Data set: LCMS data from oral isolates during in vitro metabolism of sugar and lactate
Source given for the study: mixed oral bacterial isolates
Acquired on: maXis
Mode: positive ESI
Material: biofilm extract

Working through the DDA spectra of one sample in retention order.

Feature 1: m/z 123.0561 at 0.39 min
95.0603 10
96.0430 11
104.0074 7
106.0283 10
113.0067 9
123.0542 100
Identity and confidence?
Likely formula C6H6N2O ([M+H]+, ion C6H7N2O+). Confidence 0.97.
Possible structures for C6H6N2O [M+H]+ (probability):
  Picolinamide, NC(=O)c1ccccn1, p=0.37
  5-ethenyliminopyrrol-2-one, C=CN=C1C=CC(=O)N1, p=0.04
  3-isocyano-3,4-dihydro-1H-pyridin-2-one, [C-]#[N+]C1CC=CNC1=O, p=0.03
  other, p=0.56
Peak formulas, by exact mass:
  123.0542: C6H7N2O+ precursor
  106.0283: C6H4NO+ (loss of NH3)
  96.0430: C5H6NO+ (loss of HCN)
  95.0603: C5H7N2+ (loss of CO)

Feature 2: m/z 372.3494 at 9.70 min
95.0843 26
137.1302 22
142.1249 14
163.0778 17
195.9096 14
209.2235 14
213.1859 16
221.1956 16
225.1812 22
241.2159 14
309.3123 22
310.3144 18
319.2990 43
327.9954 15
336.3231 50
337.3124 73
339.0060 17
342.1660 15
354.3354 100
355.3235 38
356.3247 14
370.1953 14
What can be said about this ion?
Ion formula C22H46NO3+; adduct and structure open. Confidence 0.96.
Peak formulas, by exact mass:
  355.3235: C22H43O3+ (loss of NH3)
  354.3354: C22H44NO2+ (loss of H2O)
  337.3124: C22H41O2+ (loss of H2O + NH3)
  336.3231: C22H42NO+ (loss of 2 H2O)
  319.2990: C22H39O+ (loss of 2 H2O + NH3)
  309.3123: C21H41O+ (loss of CH5NO2)
  241.2159: C15H29O2+
  213.1859: C13H25O2+
  209.2235: C15H29+
  95.0843: C7H11+

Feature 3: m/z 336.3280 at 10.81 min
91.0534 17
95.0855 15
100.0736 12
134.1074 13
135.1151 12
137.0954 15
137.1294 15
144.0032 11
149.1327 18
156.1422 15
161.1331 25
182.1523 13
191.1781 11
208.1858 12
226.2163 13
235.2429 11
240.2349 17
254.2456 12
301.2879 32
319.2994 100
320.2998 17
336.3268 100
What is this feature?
Ion formula probably C22H42NO+. Confidence 0.59.
Peak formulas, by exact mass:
  336.3268: C22H42NO+ precursor
  319.2994: C22H39O+ (loss of NH3)
  301.2879: C22H37+ (loss of H2O + NH3)
  254.2456: C16H32NO+ (loss of C6H10)
  235.2429: C17H31+
  226.2163: C14H28NO+
  191.1781: C14H23+
  182.1523: C11H20NO+
  161.1331: C12H17+
  149.1327: C11H17+
  137.0954: C9H13O+
  135.1151: C10H15+
  100.0736: C5H10NO+
  95.0855: C7H11+
  91.0534: C7H7+

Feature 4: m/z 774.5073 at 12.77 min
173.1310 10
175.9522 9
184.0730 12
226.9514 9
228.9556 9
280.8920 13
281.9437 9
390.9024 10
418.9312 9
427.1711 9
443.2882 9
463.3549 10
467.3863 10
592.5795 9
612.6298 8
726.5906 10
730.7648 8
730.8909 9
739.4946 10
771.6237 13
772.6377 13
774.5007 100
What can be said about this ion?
Fragments are those of a phosphatidylcholine. Mass fits PC 36:8, C44H72NO8P, as [M+H]+. Only the total of carbons and double bonds is known.
Peak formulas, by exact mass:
  774.5007: C44H73NO8P+ precursor
  443.2882: C24H44O5P+
  184.0730: C5H15NO4P+
  173.1310: C13H17+

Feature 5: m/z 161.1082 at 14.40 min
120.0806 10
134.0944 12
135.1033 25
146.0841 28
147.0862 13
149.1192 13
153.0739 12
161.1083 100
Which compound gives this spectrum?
Ion formula C10H13N2+; adduct and structure open. Confidence 0.99.
Peak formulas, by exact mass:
  161.1083: C10H13N2+ precursor
  134.0944: C9H12N+ (loss of HCN)
  120.0806: C8H10N+ (loss of C2H3N)
